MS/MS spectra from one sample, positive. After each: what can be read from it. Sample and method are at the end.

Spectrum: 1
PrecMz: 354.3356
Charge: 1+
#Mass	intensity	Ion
336.327	602	C22H42NO+ (H2O lost)
320.303	260
319.300	1000	C22H39O+ (H2O + NH3 lost)
302.290	192
301.286	437
295.262	778	C19H35O2+ (C3H9N lost)
277.254	786	C19H33O+ (C3H11NO lost)
235.243	197	C17H31+
228.194	235	C13H26NO2+
212.198	251
193.160	281
179.145	195
170.149	212
149.132	231	C11H17+
147.115	248
137.134	228
125.132	348	C9H17+
123.117	455	C9H15+
121.101	271	C9H13+
114.093	214
113.062	245
111.116	625
109.101	634	C8H13+
97.101	700	C7H13+
95.086	958	C7H11+
95.050	254
83.086	566	C6H11+
81.070	508	C6H9+
ID: Likely formula C22H43NO2 ([M+H]+, ion C22H44NO2+). Retention 361 s.

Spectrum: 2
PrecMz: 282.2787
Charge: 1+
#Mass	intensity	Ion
282.278	1000	C18H36NO+ precursor
265.253	195	C18H33O+ (NH3 lost)
247.241	101	C18H31+ (H2O + NH3 lost)
226.215	62	C14H28NO+ (C4H8 lost)
198.187	80
167.177	51
153.127	45	C10H17O+
151.146	86
149.131	78
142.121	48
135.114	95
128.107	51	C7H14NO+
123.117	74	C9H15+
122.102	42
114.091	141	C6H12NO+
112.120	46
111.116	117	C8H15+
111.079	115
107.085	56	C8H11+
100.076	109	C5H10NO+
97.100	129	C7H13+
97.065	67	C6H9O+
95.084	51
86.062	43
85.101	52	C6H13+
83.085	100	C6H11+
81.071	73	C6H9+
79.052	50
ID: Composition C18H36NO+; not identified further. Likely class: Fatty Acyls. Possibly formed in the source. Retention 357 s.

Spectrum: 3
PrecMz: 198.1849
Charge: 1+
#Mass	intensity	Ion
198.184	1000	C12H24NO+ precursor
196.149	22
181.159	244	C12H21O+ (NH3 lost)
165.158	24
163.185	28
163.147	279	C12H19+ (H2O + NH3 lost)
156.132	21
128.107	44	C7H14NO+ (C5H10 lost)
125.099	40
123.113	29
121.102	56
114.092	57
111.114	34
109.101	36	C8H13+ (C4H11NO lost)
109.064	25
107.086	40	C8H11+ (C4H13NO lost)
100.109	28
100.076	113	C5H10NO+ (C7H14 lost)
97.101	161	C7H13+
97.066	54
96.076	26
95.087	25
93.070	52	C7H9+
85.091	23
85.063	46
84.082	45
83.086	124	C6H11+
81.067	65
ID: Composition C12H24NO+; not identified further. Retention 227 s.

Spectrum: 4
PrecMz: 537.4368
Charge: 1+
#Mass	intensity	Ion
537.440	123	C29H61O8+ precursor
535.320	50
327.200	239	C14H31O8+
299.294	77	C19H39O2+
283.264	44	C18H35O2+
283.176	41	C12H27O7+
255.265	50
221.143	52
211.240	92
177.113	293
141.163	60	C10H21+
134.088	40
133.085	787
127.147	88	C9H19+
113.132	57	C8H17+
111.117	52	C8H15+
107.069	49	C4H11O3+
99.118	60
97.101	110	C7H13+
90.061	64
89.059	1000
85.102	192	C6H13+
83.084	70
ID: Likely formula C29H60O8 ([M+H]+, ion C29H61O8+). Retention 349 s.
Chance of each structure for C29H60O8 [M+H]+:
- 0.37 CCCCCCCCCCCCCCCOCCOCCOCCOCCOCCOCCOCCO
- 0.03 CC(C)CCCC(C)CCCC(C)CCOCCOCCOCCOCCOCCOCCOCCO
- 0.60 none of these

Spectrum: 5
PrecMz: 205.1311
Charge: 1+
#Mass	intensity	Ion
205.130	1000	C10H18N2NaO+ precursor
198.962	21
196.135	132
181.950	16
181.206	23
179.128	21
178.119	382	C9H17NNaO+ (HCN lost)
173.990	21
153.950	24
131.972	24
107.086	19	C8H11+ (C2H7N2NaO lost)
ID: Composition C10H18N2NaO+; not identified further. Retention 88 s.

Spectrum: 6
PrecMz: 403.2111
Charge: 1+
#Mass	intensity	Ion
403.211	498	C23H31O6+ precursor
401.256	84
351.209	71
321.123	89
283.179	122
251.081	109
232.135	70
208.087	78
188.100	193
178.111	117
177.112	179
173.082	144
171.139	71	C10H19O2+
168.106	78
166.088	157
164.117	71
155.097	71
151.092	71
146.095	128
144.074	165
142.094	70
133.085	673
124.083	95
122.064	89
103.038	193
102.065	122
89.060	1000
80.054	135
ID: Composition C23H31O6+; not identified further. Retention 150 s.

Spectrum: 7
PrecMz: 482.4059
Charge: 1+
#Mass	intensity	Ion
466.381	141
465.376	664	C25H53O7+ (NH3 lost)
421.356	61
315.298	44
283.175	285	C12H27O7+
271.262	55
227.237	134	C15H31O+
183.208	93
177.113	275
134.089	128
133.086	747
127.149	49
113.131	40
103.039	52	C4H7O3+
89.060	1000
85.101	84	C6H13+
ID: Likely formula C25H52O7 ([M+NH4]+, ion C25H56NO7+). Likely class: Organooxygen compounds. Retention 310 s.
Chance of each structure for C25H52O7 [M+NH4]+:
- 0.30 CCCCCCCCCCCCCOCCOCCOCCOCCOCCOCCO
- 0.09 CC(C)CCCCCCCCCCOCCOCCOCCOCCOCCOCCO
- 0.61 none of these

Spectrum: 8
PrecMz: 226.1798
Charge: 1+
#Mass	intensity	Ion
226.179	1000	C13H24NO2+ precursor
209.153	48	C13H21O2+ (NH3 lost)
208.170	49	C13H22NO+ (H2O lost)
199.184	19
198.184	131	C12H24NO+ (CO lost)
191.139	17
181.160	136
180.174	226	C12H22N+ (CH2O2 lost)
173.130	35
164.153	17
163.148	83	C12H19+ (CH5NO2 lost)
138.132	28
135.119	22
133.098	33
121.103	21
114.088	23
111.076	28
107.086	65	C8H11+
101.081	16
100.080	28
98.097	16	C6H12N+
96.083	14
95.086	91	C7H11+
93.070	40	C7H9+
86.059	14	C4H8NO+
83.084	109
81.069	97	C6H9+
79.053	22	C6H7+
ID: Composition C13H24NO2+; not identified further. Retention 180 s.

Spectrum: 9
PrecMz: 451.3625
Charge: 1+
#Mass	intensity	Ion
451.360	87	C24H51O7+ precursor
283.178	84
213.219	62
177.111	181
169.195	108	C12H25+
155.101	45
144.077	62
133.085	806
117.090	43
107.071	49	C4H11O3+
99.116	65	C7H15+
89.060	1000
85.100	143	C6H13+
ID: Composition C24H51O7+; not identified further. Retention 288 s.

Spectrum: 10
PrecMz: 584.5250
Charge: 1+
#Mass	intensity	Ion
567.552	112
566.548	257
566.514	339	C35H68NO4+ (H2O lost)
564.543	108
548.531	71
525.514	345
524.503	1000	C33H66NO3+ (C2H4O2 lost)
507.497	57
506.493	77	C33H64NO2+ (C2H6O3 lost)
474.311	102
418.244	66
312.294	66
311.298	68
298.304	80
280.299	59	C19H38N+
272.258	166	C16H34NO2+
271.279	133
270.279	303	C17H36NO+
270.252	67
253.277	100
252.267	326	C17H34N+
240.272	106
126.132	56
125.133	70	C9H17+
111.117	156	C8H15+
97.102	211	C7H13+
95.083	54
83.084	211	C6H11+
ID: Likely formula C35H69NO5 ([M+H]+, ion C35H70NO5+). Retention 523 s.

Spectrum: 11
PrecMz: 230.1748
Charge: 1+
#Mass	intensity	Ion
230.176	78	C12H24NO3+ precursor
213.162	78
212.165	1000	C12H22NO2+ (H2O lost)
212.130	56
184.172	255
181.078	40
176.146	87
169.130	87
165.128	66
155.965	40
151.979	75
149.133	115	C11H17+ (CH7NO3 lost)
135.946	51
100.074	56
97.102	58	C7H13+
95.081	55
93.069	84	C7H9+
85.064	58
83.084	49
81.073	164
ID: Likely formula C12H23NO3 ([M+H]+, ion C12H24NO3+). Retention 170 s.

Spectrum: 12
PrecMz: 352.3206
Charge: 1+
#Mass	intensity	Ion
352.323	184	C22H42NO2+ precursor
336.295	98
335.295	1000	C22H39O2+ (NH3 lost)
317.284	60	C22H37O+ (H2O + NH3 lost)
307.300	148	C21H39O+ (CH3NO lost)
226.185	114
212.199	44	C13H26NO+
209.190	45	C14H25O+
209.154	60	C13H21O2+
195.139	63	C12H19O2+
165.128	56	C11H17O+
161.131	55
141.124	70
137.130	88
123.116	184	C9H15+
121.100	45
116.994	67
111.116	59	C8H15+
109.101	210	C8H13+
99.082	43
98.983	82
97.101	71	C7H13+
95.086	216	C7H11+
93.070	49	C7H9+
83.086	59	C6H11+
83.048	68	C5H7O+
81.070	311	C6H9+
79.054	50	C6H7+
ID: Composition C22H42NO2+; not identified further. Retention 333 s.

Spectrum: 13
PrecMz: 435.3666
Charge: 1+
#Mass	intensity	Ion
435.366	213	C24H51O6+ precursor
377.264	69
329.311	40
285.276	65
240.157	60
239.148	446	C10H23O6+
197.229	77
195.122	65	C8H19O5+
177.112	172
151.096	109	C6H15O4+
134.088	52
133.086	800
127.146	48
107.070	144	C4H11O3+
99.115	79
91.075	43	C4H11O2+
90.063	83
89.060	1000
85.099	243
ID: Likely formula C24H50O6 ([M+H]+, ion C24H51O6+). Retention 337 s.
Chance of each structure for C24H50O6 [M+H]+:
- 0.47 CCCCCCCCCCCCCCOCCOCCOCCOCCOCCO
- 0.53 none of these

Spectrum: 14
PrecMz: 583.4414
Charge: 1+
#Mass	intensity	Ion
583.444	109	C30H63O10+ precursor
581.329	301
580.353	71
521.310	121
461.277	49
415.249	90
325.273	61
309.279	65	C20H37O2+
301.275	81
257.250	147
221.139	84	C10H21O5+
213.224	86
177.113	556	C8H17O4+
175.102	53
169.197	111
166.088	59
135.100	46	C6H15O3+
134.088	66
133.086	1000	C6H13O3+
127.149	49	C9H19+
117.090	98
113.132	52	C8H17+
107.069	51	C4H11O3+
99.116	75	C7H15+
90.064	57
89.060	963	C4H9O2+
87.043	92	C4H7O2+
85.101	134	C6H13+
ID: [M+H]+ of C30H62O10: Polidocanol, CCCCCCCCCCCCOCCOCCOCCOCCOCCOCCOCCOCCOCCO, or an isomer much like it. Retention 282 s.
Chance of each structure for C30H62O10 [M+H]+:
- 0.48 Polidocanol, CCCCCCCCCCCCOCCOCCOCCOCCOCCOCCOCCOCCOCCO
- 0.52 none of these

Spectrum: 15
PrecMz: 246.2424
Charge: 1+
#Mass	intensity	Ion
246.242	1000	C14H32NO2+ precursor
228.236	14
219.213	14
218.206	24
184.169	104	C11H22NO+ (C3H10O lost)
157.180	12
156.171	19
125.084	13
107.080	10
106.087	53
102.092	19
88.076	40
85.098	9
ID: Composition C14H32NO2+; not identified further. Retention 190 s.

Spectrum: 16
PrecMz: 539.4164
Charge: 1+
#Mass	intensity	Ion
539.410	65	C28H59O9+ precursor
536.326	45
371.230	79
301.273	108	C18H37O3+
283.176	56	C12H27O7+
257.245	124
221.138	167	C10H21O5+
213.222	102	C14H29O+
178.115	54
177.112	460	C8H17O4+
169.195	81	C12H25+
161.120	41
133.085	824	C6H13O3+
131.071	74	C6H11O3+
127.147	77	C9H19+
117.092	71	C6H13O2+
113.132	95	C8H17+
107.072	56
97.103	44
90.064	58
89.060	1000	C4H9O2+
87.045	51	C4H7O2+
85.102	226	C6H13+
ID: Likely formula C28H58O9 ([M+H]+, ion C28H59O9+). Retention 283 s.
Chance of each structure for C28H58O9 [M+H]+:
- 0.50 Octaethylene glycol monododecyl ether, CCCCCCCCCCCCOCCOCCOCCOCCOCCOCCOCCOCCO
- 0.50 none of these

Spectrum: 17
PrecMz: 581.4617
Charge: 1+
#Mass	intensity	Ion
581.467	136	C31H65O9+ precursor
372.225	57
371.226	191	C16H35O9+
327.202	60	C14H31O8+
299.296	173
283.263	91	C18H35O2+
283.176	42	C12H27O7+
255.268	72	C17H35O+
221.136	137
211.242	114	C15H31+
177.111	447
155.180	47	C11H23+
141.163	91	C10H21+
133.085	774
127.145	51
117.091	66	C6H13O2+
113.133	64	C8H17+
111.119	62
107.067	59
99.119	40
97.100	71	C7H13+
89.059	1000
87.045	41
85.102	120	C6H13+
ID: Likely formula C31H64O9 ([M+H]+, ion C31H65O9+). Likely class: Organooxygen compounds. Retention 344 s.
Chance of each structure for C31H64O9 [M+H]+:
- 0.38 CCCCCCCCCCCCCCCOCCOCCOCCOCCOCCOCCOCCOCCO
- 0.62 none of these

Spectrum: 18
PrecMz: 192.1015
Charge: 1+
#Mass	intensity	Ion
192.101	1000	C11H14NO2+ precursor
190.178	12
188.002	28
170.972	19
164.106	19	C10H14NO+ (CO lost)
163.940	26
163.023	17
162.975	20
151.096	13
150.091	113	C9H12NO+ (C2H2O lost)
149.081	22
134.059	63	C8H8NO+ (C3H6O lost)
132.921	9
126.090	17	C7H12NO+ (C4H2O lost)
123.962	13
111.969	8
108.079	10
101.059	18	C5H9O2+ (C6H5N lost)
ID: Composition C11H14NO2+; not identified further. Retention 40 s.

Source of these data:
Sample origin: Homo sapiens
Instrument: maXis
Study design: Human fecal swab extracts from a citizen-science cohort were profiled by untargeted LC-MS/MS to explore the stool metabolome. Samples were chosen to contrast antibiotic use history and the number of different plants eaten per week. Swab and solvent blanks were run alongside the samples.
Preparation in this study: Fecal swabs extracted in 90% ethanol with sonication, dried and resuspended; reverse-phase C18 UHPLC with water/acetonitrile and 0.1% formic acid, Bruker Impact HD qTOF, data-dependent MS/MS.
Extract: 90% ethanol
Material: feces (swab extract)
Study: AMG 500 09202016
Keywords: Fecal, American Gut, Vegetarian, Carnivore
